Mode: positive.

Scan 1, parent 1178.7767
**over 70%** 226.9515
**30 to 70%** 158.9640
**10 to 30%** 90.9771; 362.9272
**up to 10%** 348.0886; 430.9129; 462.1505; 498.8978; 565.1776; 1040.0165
Unknown. RT = 13.1 min

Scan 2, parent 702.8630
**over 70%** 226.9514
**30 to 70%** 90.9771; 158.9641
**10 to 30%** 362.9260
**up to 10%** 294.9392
Unknown. RT = 13.2 min

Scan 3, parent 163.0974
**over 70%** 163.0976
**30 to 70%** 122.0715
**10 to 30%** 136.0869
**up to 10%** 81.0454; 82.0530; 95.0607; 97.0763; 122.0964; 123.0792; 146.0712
Ion formula C8H11N4+; adduct and structure open. Confidence 1.00. RT = 13.2 min.
Annotated peaks: 81.0454: C4H5N2+ (C4H6N2 lost); 95.0607: C5H7N2+ (C3H4N2 lost); 97.0763: C5H9N2+ (C3H2N2 lost); 122.0715: C6H8N3+ (C2H3N lost); 123.0792: C6H9N3+•; 136.0869: C7H10N3+ (HCN lost); 146.0712: C8H8N3+ (NH3 lost); 163.0976: precursor

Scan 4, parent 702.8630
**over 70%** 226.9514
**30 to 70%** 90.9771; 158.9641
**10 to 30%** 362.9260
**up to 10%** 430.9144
Unknown. RT = 13.3 min

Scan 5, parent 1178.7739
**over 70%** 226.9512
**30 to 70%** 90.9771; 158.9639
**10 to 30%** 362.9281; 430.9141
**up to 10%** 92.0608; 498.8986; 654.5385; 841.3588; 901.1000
Unassigned. RT = 13.3 min

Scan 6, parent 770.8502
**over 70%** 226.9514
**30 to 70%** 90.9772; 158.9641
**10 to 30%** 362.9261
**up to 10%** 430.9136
Not annotated. RT = 13.3 min

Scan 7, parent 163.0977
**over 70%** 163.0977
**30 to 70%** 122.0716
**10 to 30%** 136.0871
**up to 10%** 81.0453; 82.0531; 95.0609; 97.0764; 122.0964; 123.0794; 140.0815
Ion formula C8H11N4+; adduct and structure open. Confidence 1.00. RT = 13.4 min.
Annotated peaks: 81.0453: C4H5N2+ (C4H6N2 lost); 95.0609: C5H7N2+ (C3H4N2 lost); 97.0764: C5H9N2+ (C3H2N2 lost); 122.0716: C6H8N3+ (C2H3N lost); 123.0794: C6H9N3+•; 136.0871: C7H10N3+ (HCN lost); 163.0977: precursor

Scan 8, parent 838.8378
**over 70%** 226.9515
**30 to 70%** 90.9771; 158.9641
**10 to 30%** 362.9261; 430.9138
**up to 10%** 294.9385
No confident match or formula. RT = 13.4 min

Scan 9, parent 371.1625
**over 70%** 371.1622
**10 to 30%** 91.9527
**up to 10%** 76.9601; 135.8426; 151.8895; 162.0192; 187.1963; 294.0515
Unassigned. RT = 13.5 min

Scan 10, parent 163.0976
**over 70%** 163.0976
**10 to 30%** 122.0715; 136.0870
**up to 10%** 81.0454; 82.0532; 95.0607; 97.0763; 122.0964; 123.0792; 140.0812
Ion formula C8H11N4+; adduct and structure open. Confidence 1.00. RT = 13.6 min.
Annotated peaks: 81.0454: C4H5N2+ (C4H6N2 lost); 95.0607: C5H7N2+ (C3H4N2 lost); 97.0763: C5H9N2+ (C3H2N2 lost); 122.0715: C6H8N3+ (C2H3N lost); 123.0792: C6H9N3+•; 136.0870: C7H10N3+ (HCN lost); 163.0976: precursor

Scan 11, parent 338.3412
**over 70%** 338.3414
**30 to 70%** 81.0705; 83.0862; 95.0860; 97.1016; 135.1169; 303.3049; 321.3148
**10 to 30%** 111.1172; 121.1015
C22H44NO+; most likely C22H43NO as [M+H]+. No structure assigned. Class: Fatty Acyls. Confidence 0.94. RT = 13.6 min.
Annotated peaks: 81.0705: C6H9+; 83.0862: C6H11+; 95.0860: C7H11+; 97.1016: C7H13+; 111.1172: C8H15+; 121.1015: C9H13+; 135.1169: C10H15+; 303.3049: C22H39+ (H2O + NH3 lost); 321.3148: C22H41O+ (NH3 lost); 338.3414: precursor

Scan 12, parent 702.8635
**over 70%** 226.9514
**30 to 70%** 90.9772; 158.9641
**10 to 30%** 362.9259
No confident match or formula. RT = 13.6 min

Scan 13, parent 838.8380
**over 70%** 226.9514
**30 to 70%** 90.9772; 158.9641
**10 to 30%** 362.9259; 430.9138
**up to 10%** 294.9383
No annotation. RT = 13.6 min

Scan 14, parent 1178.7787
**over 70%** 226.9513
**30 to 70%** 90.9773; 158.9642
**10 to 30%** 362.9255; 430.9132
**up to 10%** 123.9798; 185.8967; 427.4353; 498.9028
Unknown. RT = 13.7 min

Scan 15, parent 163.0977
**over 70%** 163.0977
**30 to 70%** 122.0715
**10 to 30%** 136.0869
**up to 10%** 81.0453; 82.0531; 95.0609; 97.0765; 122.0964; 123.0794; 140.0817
Ion formula C8H11N4+; adduct and structure open. Confidence 1.00. RT = 13.7 min.
Annotated peaks: 81.0453: C4H5N2+ (C4H6N2 lost); 95.0609: C5H7N2+ (C3H4N2 lost); 97.0765: C5H9N2+ (C3H2N2 lost); 122.0715: C6H8N3+ (C2H3N lost); 123.0794: C6H9N3+•; 136.0869: C7H10N3+ (HCN lost); 163.0977: precursor

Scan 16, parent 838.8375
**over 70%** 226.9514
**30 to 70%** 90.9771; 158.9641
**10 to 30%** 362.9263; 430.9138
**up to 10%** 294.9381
Not annotated. RT = 13.7 min

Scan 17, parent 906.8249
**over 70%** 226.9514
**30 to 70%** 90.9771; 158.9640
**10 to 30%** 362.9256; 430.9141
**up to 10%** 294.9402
Unassigned. RT = 13.8 min

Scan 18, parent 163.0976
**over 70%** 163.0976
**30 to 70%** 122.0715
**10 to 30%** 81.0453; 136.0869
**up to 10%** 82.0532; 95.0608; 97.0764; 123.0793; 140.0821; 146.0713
Ion formula C8H11N4+; adduct and structure open. Confidence 1.00. RT = 13.8 min.
Annotated peaks: 81.0453: C4H5N2+ (C4H6N2 lost); 95.0608: C5H7N2+ (C3H4N2 lost); 97.0764: C5H9N2+ (C3H2N2 lost); 122.0715: C6H8N3+ (C2H3N lost); 123.0793: C6H9N3+•; 136.0869: C7H10N3+ (HCN lost); 146.0713: C8H8N3+ (NH3 lost); 163.0976: precursor

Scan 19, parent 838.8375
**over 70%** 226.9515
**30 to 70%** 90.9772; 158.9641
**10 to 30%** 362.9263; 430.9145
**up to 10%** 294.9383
Not annotated. RT = 13.9 min

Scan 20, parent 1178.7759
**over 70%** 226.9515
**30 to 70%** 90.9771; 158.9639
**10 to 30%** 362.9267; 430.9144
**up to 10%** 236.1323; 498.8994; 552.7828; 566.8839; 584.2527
No confident match or formula. RT = 13.9 min

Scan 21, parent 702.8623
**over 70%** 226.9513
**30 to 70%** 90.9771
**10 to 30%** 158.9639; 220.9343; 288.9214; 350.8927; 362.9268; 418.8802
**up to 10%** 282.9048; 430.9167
Unknown. RT = 14.1 min

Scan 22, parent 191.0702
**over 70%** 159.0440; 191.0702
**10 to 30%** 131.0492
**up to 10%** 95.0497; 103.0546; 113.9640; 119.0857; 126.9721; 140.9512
Ion formula C11H11O3+; adduct and structure open. Confidence 1.00. RT = 14.1 min.
Annotated peaks: 95.0497: C6H7O+ (C5H4O2 lost); 103.0546: C8H7+ (C3H4O3 lost); 119.0857: C9H11+ (C2O3 lost); 131.0492: C9H7O+ (C2H4O2 lost); 159.0440: C10H7O2+ (CH4O lost); 191.0702: precursor

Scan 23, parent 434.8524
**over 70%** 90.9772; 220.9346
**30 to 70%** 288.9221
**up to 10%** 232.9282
No annotation. RT = 14.1 min

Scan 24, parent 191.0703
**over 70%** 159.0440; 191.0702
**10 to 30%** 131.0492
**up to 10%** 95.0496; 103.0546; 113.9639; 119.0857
Ion formula C11H11O3+; adduct and structure open. Confidence 1.00. RT = 14.2 min.
Annotated peaks: 95.0496: C6H7O+ (C5H4O2 lost); 103.0546: C8H7+ (C3H4O3 lost); 119.0857: C9H11+ (C2O3 lost); 131.0492: C9H7O+ (C2H4O2 lost); 159.0440: C10H7O2+ (CH4O lost); 191.0702: precursor

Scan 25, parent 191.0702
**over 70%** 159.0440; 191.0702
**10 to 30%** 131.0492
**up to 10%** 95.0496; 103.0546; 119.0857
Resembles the [M+H-H2O]+ spectrum of Sinapyl alcohol (COc1cc(C=CCO)cc(OC)c1O, m/z 193.0859); the precursor differs by -H2. Ion formula C11H11O3+. The link is tentative. RT = 14.3 min.
Annotated peaks: 95.0496: C6H7O+ (C5H4O2 lost); 103.0546: C8H7+ (C3H4O3 lost); 119.0857: C9H11+ (C2O3 lost); 131.0492: C9H7O+ (C2H4O2 lost); 159.0440: C10H7O2+ (CH4O lost); 191.0702: precursor

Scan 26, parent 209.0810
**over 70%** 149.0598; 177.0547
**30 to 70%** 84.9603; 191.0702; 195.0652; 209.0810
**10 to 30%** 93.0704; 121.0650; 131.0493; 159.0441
Ion formula C11H13O4+; adduct and structure open. Confidence 1.00. RT = 14.3 min.
Annotated peaks: 93.0704: C7H9+; 121.0650: C8H9O+ (C3H4O3 lost); 131.0493: C9H7O+ (C2H6O3 lost); 149.0598: C9H9O2+ (C2H4O2 lost); 159.0441: C10H7O2+ (CH6O2 lost); 177.0547: C10H9O3+ (CH4O lost); 191.0702: C11H11O3+ (H2O lost); 195.0652: C10H11O4+ (CH2 lost); 209.0810: precursor

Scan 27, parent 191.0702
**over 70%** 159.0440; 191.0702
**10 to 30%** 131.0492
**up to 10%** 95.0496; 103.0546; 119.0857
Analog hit: Sinapyl alcohol | COc1cc(C=CCO)cc(OC)c1O | [M+H-H2O]+ | delta -2.0157 | -H2. Ion formula C11H11O3+. Treat the relationship as a lead only. RT = 14.4 min.
Annotated peaks: 95.0496: C6H7O+ (C5H4O2 lost); 103.0546: C8H7+ (C3H4O3 lost); 119.0857: C9H11+ (C2O3 lost); 131.0492: C9H7O+ (C2H4O2 lost); 159.0440: C10H7O2+ (CH4O lost); 191.0702: precursor

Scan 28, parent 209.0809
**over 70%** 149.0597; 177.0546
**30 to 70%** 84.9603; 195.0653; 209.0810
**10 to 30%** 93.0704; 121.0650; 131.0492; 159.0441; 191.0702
Ion formula C11H13O4+; adduct and structure open. Confidence 1.00. RT = 14.4 min.
Annotated peaks: 93.0704: C7H9+; 121.0650: C8H9O+ (C3H4O3 lost); 131.0492: C9H7O+ (C2H6O3 lost); 149.0597: C9H9O2+ (C2H4O2 lost); 159.0441: C10H7O2+ (CH6O2 lost); 177.0546: C10H9O3+ (CH4O lost); 191.0702: C11H11O3+ (H2O lost); 195.0653: C10H11O4+ (CH2 lost); 209.0810: precursor

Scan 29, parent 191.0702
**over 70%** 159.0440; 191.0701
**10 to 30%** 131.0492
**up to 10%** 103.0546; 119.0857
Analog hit: Sinapyl alcohol | COc1cc(C=CCO)cc(OC)c1O | [M+H-H2O]+ | delta -2.0157 | -H2. Ion formula C11H11O3+. The scaffold is a hypothesis. RT = 14.5 min.
Annotated peaks: 103.0546: C8H7+ (C3H4O3 lost); 119.0857: C9H11+ (C2O3 lost); 131.0492: C9H7O+ (C2H4O2 lost); 159.0440: C10H7O2+ (CH4O lost); 191.0701: precursor

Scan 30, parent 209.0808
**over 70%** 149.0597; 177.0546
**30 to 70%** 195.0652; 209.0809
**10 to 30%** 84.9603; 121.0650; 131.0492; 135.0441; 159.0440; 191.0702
Ion formula C11H13O4+; adduct and structure open. Confidence 1.00. RT = 14.5 min.
Annotated peaks: 121.0650: C8H9O+ (C3H4O3 lost); 131.0492: C9H7O+ (C2H6O3 lost); 135.0441: C8H7O2+ (C3H6O2 lost); 149.0597: C9H9O2+ (C2H4O2 lost); 159.0440: C10H7O2+ (CH6O2 lost); 177.0546: C10H9O3+ (CH4O lost); 191.0702: C11H11O3+ (H2O lost); 195.0652: C10H11O4+ (CH2 lost); 209.0809: precursor

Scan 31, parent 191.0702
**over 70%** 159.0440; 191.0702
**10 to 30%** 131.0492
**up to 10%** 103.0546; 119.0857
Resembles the [M+H-H2O]+ spectrum of Sinapyl alcohol (COc1cc(C=CCO)cc(OC)c1O, m/z 193.0859); the precursor differs by -H2. That gives C11H11O3+. Treat the relationship as a lead only. RT = 14.6 min.
Annotated peaks: 103.0546: C8H7+ (C3H4O3 lost); 119.0857: C9H11+ (C2O3 lost); 131.0492: C9H7O+ (C2H4O2 lost); 159.0440: C10H7O2+ (CH4O lost); 191.0702: precursor

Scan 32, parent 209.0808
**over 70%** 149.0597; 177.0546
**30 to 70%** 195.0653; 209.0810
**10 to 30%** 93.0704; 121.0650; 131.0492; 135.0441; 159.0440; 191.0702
Ion formula C11H13O4+; adduct and structure open. Confidence 1.00. RT = 14.6 min.
Annotated peaks: 93.0704: C7H9+; 121.0650: C8H9O+ (C3H4O3 lost); 131.0492: C9H7O+ (C2H6O3 lost); 135.0441: C8H7O2+ (C3H6O2 lost); 149.0597: C9H9O2+ (C2H4O2 lost); 159.0440: C10H7O2+ (CH6O2 lost); 177.0546: C10H9O3+ (CH4O lost); 191.0702: C11H11O3+ (H2O lost); 195.0653: C10H11O4+ (CH2 lost); 209.0810: precursor

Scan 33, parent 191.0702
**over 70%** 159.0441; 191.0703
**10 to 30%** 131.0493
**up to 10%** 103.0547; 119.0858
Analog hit: Sinapyl alcohol | COc1cc(C=CCO)cc(OC)c1O | [M+H-H2O]+ | delta -2.0157 | -H2. That gives C11H11O3+. The link is tentative. RT = 14.6 min.
Annotated peaks: 103.0547: C8H7+ (C3H4O3 lost); 119.0858: C9H11+ (C2O3 lost); 131.0493: C9H7O+ (C2H4O2 lost); 159.0441: C10H7O2+ (CH4O lost); 191.0703: precursor

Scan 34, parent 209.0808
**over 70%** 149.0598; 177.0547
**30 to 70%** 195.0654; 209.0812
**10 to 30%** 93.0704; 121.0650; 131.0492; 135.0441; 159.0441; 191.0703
Ion formula C11H13O4+; adduct and structure open. Confidence 1.00. RT = 14.7 min.
Annotated peaks: 93.0704: C7H9+; 121.0650: C8H9O+ (C3H4O3 lost); 131.0492: C9H7O+ (C2H6O3 lost); 135.0441: C8H7O2+ (C3H6O2 lost); 149.0598: C9H9O2+ (C2H4O2 lost); 159.0441: C10H7O2+ (CH6O2 lost); 177.0547: C10H9O3+ (CH4O lost); 191.0703: C11H11O3+ (H2O lost); 195.0654: C10H11O4+ (CH2 lost); 209.0812: precursor

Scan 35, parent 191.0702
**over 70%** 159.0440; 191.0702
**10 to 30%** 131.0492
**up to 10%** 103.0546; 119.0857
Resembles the [M+H-H2O]+ spectrum of Sinapyl alcohol (COc1cc(C=CCO)cc(OC)c1O, m/z 193.0859); the precursor differs by -H2. Ion formula C11H11O3+. The formula is firmer than the structure. RT = 14.7 min.
Annotated peaks: 103.0546: C8H7+ (C3H4O3 lost); 119.0857: C9H11+ (C2O3 lost); 131.0492: C9H7O+ (C2H4O2 lost); 159.0440: C10H7O2+ (CH4O lost); 191.0702: precursor

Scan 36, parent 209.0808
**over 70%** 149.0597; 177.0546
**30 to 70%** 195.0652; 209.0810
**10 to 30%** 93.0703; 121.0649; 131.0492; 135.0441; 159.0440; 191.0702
Ion formula C11H13O4+; adduct and structure open. Confidence 1.00. RT = 14.8 min.
Annotated peaks: 93.0703: C7H9+; 121.0649: C8H9O+ (C3H4O3 lost); 131.0492: C9H7O+ (C2H6O3 lost); 135.0441: C8H7O2+ (C3H6O2 lost); 149.0597: C9H9O2+ (C2H4O2 lost); 159.0440: C10H7O2+ (CH6O2 lost); 177.0546: C10H9O3+ (CH4O lost); 191.0702: C11H11O3+ (H2O lost); 195.0652: C10H11O4+ (CH2 lost); 209.0810: precursor

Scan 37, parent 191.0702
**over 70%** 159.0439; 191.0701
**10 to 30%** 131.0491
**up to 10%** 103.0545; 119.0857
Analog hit: Sinapyl alcohol | COc1cc(C=CCO)cc(OC)c1O | [M+H-H2O]+ | delta -2.0157 | -H2. Ion formula C11H11O3+. The scaffold is a hypothesis. Possibly an in-source product of scan 36. RT = 14.8 min.
Annotated peaks: 103.0545: C8H7+ (C3H4O3 lost); 119.0857: C9H11+ (C2O3 lost); 131.0491: C9H7O+ (C2H4O2 lost); 159.0439: C10H7O2+ (CH4O lost); 191.0701: precursor

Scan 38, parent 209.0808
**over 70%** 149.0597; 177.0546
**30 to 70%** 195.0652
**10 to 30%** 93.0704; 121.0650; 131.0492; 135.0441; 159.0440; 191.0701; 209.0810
Ion formula C11H13O4+; adduct and structure open. Confidence 1.00. RT = 14.8 min.
Annotated peaks: 93.0704: C7H9+; 121.0650: C8H9O+ (C3H4O3 lost); 131.0492: C9H7O+ (C2H6O3 lost); 135.0441: C8H7O2+ (C3H6O2 lost); 149.0597: C9H9O2+ (C2H4O2 lost); 159.0440: C10H7O2+ (CH6O2 lost); 177.0546: C10H9O3+ (CH4O lost); 191.0701: C11H11O3+ (H2O lost); 195.0652: C10H11O4+ (CH2 lost); 209.0810: precursor

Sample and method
Organism: Stachytarpheta cayennensis
MS platform: Q Exactive
Sample metadata: extract: methanol-water (4:1); material: plant; latitude and longitude as deposited: 21.62 N, 158.01 W; method: C18 reverse phase, positive mode, Q Exactive
Data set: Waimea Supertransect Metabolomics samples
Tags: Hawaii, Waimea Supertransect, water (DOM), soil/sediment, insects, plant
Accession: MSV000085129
